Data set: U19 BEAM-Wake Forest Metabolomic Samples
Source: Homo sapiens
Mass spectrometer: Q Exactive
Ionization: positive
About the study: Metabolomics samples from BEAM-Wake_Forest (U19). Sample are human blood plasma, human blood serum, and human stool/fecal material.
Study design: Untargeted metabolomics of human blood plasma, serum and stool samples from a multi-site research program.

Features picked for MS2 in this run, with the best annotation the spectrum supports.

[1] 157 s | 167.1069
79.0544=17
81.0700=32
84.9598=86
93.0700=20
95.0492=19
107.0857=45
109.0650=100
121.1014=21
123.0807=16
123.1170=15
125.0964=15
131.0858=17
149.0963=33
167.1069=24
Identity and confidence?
Composition C10H15O2+; not identified further. (p = 1.00).
Peak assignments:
  79.0544 C6H7+ loss of C4H8O2
  81.0700 C6H9+ loss of C4H6O2
  93.0700 C7H9+ loss of C3H6O2
  95.0492 C6H7O+ loss of C4H8O
  107.0857 C8H11+ loss of C2H4O2
  109.0650 C7H9O+ loss of C3H6O
  121.1014 C9H13+ loss of CH2O2
  123.0807 C8H11O+ loss of C2H4O
  123.1170 C9H15+ loss of CO2
  125.0964 C8H13O+ loss of C2H2O
  131.0858 C10H11+ loss of 2 H2O
  149.0963 C10H13O+ loss of H2O
  167.1069 C10H15O2+ (precursor)

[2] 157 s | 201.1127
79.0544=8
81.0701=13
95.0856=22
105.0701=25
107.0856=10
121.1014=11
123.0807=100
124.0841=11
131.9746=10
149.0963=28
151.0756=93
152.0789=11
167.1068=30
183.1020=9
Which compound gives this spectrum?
Ion C10H17O4+, likely [M+H]+ of C10H16O4; structure open. (p = 0.92).
Peak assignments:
  79.0544 C6H7+ loss of C4H10O4
  81.0701 C6H9+ loss of C4H8O4
  95.0856 C7H11+ loss of C3H6O4
  105.0701 C8H9+ loss of C2H8O4
  107.0856 C8H11+ loss of C2H6O4
  121.1014 C9H13+ loss of CH4O4
  123.0807 C8H11O+ loss of C2H6O3
  151.0756 C9H11O2+ loss of CH6O2
  183.1020 C10H15O3+ loss of H2O

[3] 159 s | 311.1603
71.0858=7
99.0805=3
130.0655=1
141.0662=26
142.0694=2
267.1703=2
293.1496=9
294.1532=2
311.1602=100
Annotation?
Ion C15H23N2O5+; neutral C15H22N2O5, RDBE 6; structure open.
Peak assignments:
  71.0858 C5H11+
  99.0805 C6H11O+
  130.0655 C9H8N+ loss of C6H15NO5
  141.0662 C6H9N2O2+ loss of C9H14O3
  267.1703 C14H23N2O3+ loss of CO2
  293.1496 C15H21N2O4+ loss of H2O
  311.1602 C15H23N2O5+ (precursor)

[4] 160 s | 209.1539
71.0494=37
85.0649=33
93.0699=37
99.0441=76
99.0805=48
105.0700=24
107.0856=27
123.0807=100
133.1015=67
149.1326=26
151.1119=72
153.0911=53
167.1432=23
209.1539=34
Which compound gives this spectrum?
Composition C13H21O2+; not identified further. (p = 1.00).
Peak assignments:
  71.0494 C4H7O+ loss of C9H14O
  85.0649 C5H9O+ loss of C8H12O
  93.0699 C7H9+ loss of C6H12O2
  99.0441 C5H7O2+ loss of C8H14
  99.0805 C6H11O+ loss of C7H10O
  105.0700 C8H9+ loss of C5H12O2
  107.0856 C8H11+ loss of C5H10O2
  123.0807 C8H11O+ loss of C5H10O
  133.1015 C10H13+ loss of C3H8O2
  149.1326 C11H17+ loss of C2H4O2
  151.1119 C10H15O+ loss of C3H6O
  153.0911 C9H13O2+ loss of C4H8
  167.1432 C11H19O+ loss of C2H2O
  209.1539 C13H21O2+ (precursor)

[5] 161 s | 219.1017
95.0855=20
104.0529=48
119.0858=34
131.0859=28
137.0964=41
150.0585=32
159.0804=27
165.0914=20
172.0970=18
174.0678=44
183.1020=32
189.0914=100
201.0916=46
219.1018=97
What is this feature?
Composition C13H15O3+; not identified further. (p = 1.00).
Peak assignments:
  95.0855 C7H11+ loss of C6H4O3
  119.0858 C9H11+ loss of C4H4O3
  131.0859 C10H11+ loss of C3H4O3
  137.0964 C9H13O+ loss of C4H2O2
  159.0804 C11H11O+ loss of C2H4O2
  165.0914 C10H13O2+ loss of C3H2O
  174.0678 C11H10O2+•
  189.0914 C12H13O2+ loss of CH2O
  201.0916 C13H13O2+ loss of H2O
  219.1018 C13H15O3+ (precursor)

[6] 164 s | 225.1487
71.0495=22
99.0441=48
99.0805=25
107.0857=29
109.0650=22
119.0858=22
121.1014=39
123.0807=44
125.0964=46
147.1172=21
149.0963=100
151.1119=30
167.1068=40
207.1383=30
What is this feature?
Composition C13H21O3+; not identified further. (p = 1.00).
Peak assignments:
  71.0495 C4H7O+ loss of C9H14O2
  99.0441 C5H7O2+ loss of C8H14O
  99.0805 C6H11O+ loss of C7H10O2
  107.0857 C8H11+ loss of C5H10O3
  109.0650 C7H9O+ loss of C6H12O2
  119.0858 C9H11+ loss of C4H10O3
  121.1014 C9H13+ loss of C4H8O3
  123.0807 C8H11O+ loss of C5H10O2
  125.0964 C8H13O+ loss of C5H8O2
  147.1172 C11H15+ loss of C2H6O3
  149.0963 C10H13O+ loss of C3H8O2
  151.1119 C10H15O+ loss of C3H6O2
  167.1068 C10H15O2+ loss of C3H6O
  207.1383 C13H19O2+ loss of H2O

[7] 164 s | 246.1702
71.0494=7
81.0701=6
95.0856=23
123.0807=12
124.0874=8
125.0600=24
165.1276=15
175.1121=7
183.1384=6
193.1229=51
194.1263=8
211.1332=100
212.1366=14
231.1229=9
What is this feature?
Ion C12H24NO4+, likely [M+NH4]+ of C12H20O4; structure open. (p = 0.98).
Peak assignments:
  71.0494 C4H7O+ loss of C8H17NO3
  81.0701 C6H9+ loss of C6H15NO4
  95.0856 C7H11+ loss of C5H13NO4
  123.0807 C8H11O+ loss of C4H13NO3
  125.0600 C7H9O2+ loss of C5H15NO2
  165.1276 C11H17O+ loss of CH7NO3
  175.1121 C12H15O+ loss of H9NO3
  183.1384 C11H19O2+ loss of CH5NO2
  193.1229 C12H17O2+ loss of 2 H2O + NH3
  211.1332 C12H19O3+ loss of H2O + NH3

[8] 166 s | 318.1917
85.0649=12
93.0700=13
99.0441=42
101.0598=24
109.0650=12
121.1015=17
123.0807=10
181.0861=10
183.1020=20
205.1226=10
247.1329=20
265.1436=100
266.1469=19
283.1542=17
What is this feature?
Ion C15H28NO6+, likely [M+NH4]+ of C15H24O6; structure open. (p = 0.99).
Peak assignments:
  85.0649 C5H9O+
  93.0700 C7H9+
  99.0441 C5H7O2+
  101.0598 C5H9O2+
  109.0650 C7H9O+
  121.1015 C9H13+ loss of C6H15NO6
  123.0807 C8H11O+ loss of C7H17NO5
  183.1020 C10H15O3+ loss of C5H13NO3
  205.1226 C13H17O2+ loss of C2H11NO4
  247.1329 C15H19O3+ loss of H9NO3
  265.1436 C15H21O4+ loss of 2 H2O + NH3
  283.1542 C15H23O5+ loss of H2O + NH3

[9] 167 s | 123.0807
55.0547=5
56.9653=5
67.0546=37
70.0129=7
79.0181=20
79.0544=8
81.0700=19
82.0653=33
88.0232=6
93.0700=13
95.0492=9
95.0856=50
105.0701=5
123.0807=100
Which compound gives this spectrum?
Composition C8H11O+; not identified further. (p = 1.00) Possibly an in-source product of 6.
Peak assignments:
  55.0547 C4H7+ loss of C4H4O
  67.0546 C5H7+ loss of C3H4O
  79.0181 C5H3O+ loss of C3H8
  79.0544 C6H7+ loss of C2H4O
  81.0700 C6H9+ loss of C2H2O
  93.0700 C7H9+ loss of CH2O
  95.0492 C6H7O+ loss of C2H4
  95.0856 C7H11+ loss of CO
  105.0701 C8H9+ loss of H2O
  123.0807 C8H11O+ (precursor)

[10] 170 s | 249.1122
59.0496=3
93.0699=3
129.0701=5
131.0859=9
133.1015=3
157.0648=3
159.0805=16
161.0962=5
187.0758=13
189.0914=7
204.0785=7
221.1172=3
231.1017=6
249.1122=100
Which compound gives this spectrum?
Composition C14H17O4+; not identified further. (p = 1.00).
Peak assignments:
  59.0496 C3H7O+ loss of C11H10O3
  93.0699 C7H9+ loss of C7H8O4
  129.0701 C10H9+ loss of C4H8O4
  131.0859 C10H11+ loss of C4H6O4
  133.1015 C10H13+ loss of C4H4O4
  157.0648 C11H9O+ loss of C3H8O3
  159.0805 C11H11O+ loss of C3H6O3
  161.0962 C11H13O+ loss of C3H4O3
  187.0758 C12H11O2+ loss of C2H6O2
  189.0914 C12H13O2+ loss of C2H4O2
  204.0785 C12H12O3+•
  221.1172 C13H17O3+ loss of CO
  231.1017 C14H15O3+ loss of H2O
  249.1122 C14H17O4+ (precursor)

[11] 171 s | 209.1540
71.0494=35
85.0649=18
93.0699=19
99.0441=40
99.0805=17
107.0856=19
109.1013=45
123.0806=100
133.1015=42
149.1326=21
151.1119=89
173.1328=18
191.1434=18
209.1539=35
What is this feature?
Composition C13H21O2+; not identified further. (p = 1.00).
Peak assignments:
  71.0494 C4H7O+ loss of C9H14O
  85.0649 C5H9O+ loss of C8H12O
  93.0699 C7H9+ loss of C6H12O2
  99.0441 C5H7O2+ loss of C8H14
  99.0805 C6H11O+ loss of C7H10O
  107.0856 C8H11+ loss of C5H10O2
  109.1013 C8H13+ loss of C5H8O2
  123.0806 C8H11O+ loss of C5H10O
  133.1015 C10H13+ loss of C3H8O2
  149.1326 C11H17+ loss of C2H4O2
  151.1119 C10H15O+ loss of C3H6O
  173.1328 C13H17+ loss of 2 H2O
  191.1434 C13H19O+ loss of H2O
  209.1539 C13H21O2+ (precursor)

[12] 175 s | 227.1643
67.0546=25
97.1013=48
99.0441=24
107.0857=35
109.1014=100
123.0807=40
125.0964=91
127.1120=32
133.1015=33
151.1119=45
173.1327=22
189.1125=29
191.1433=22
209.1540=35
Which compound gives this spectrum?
Ion C13H23O3+, likely [M+H]+ of C13H22O3; structure open. (p = 0.83).
Peak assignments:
  67.0546 C5H7+ loss of C8H16O3
  97.1013 C7H13+ loss of C6H10O3
  99.0441 C5H7O2+ loss of C8H16O
  107.0857 C8H11+ loss of C5H12O3
  109.1014 C8H13+ loss of C5H10O3
  123.0807 C8H11O+ loss of C5H12O2
  125.0964 C8H13O+ loss of C5H10O2
  127.1120 C8H15O+ loss of C5H8O2
  133.1015 C10H13+ loss of C3H10O3
  151.1119 C10H15O+ loss of C3H8O2
  173.1327 C13H17+ loss of 3 H2O
  191.1433 C13H19O+ loss of 2 H2O
  209.1540 C13H21O2+ loss of H2O
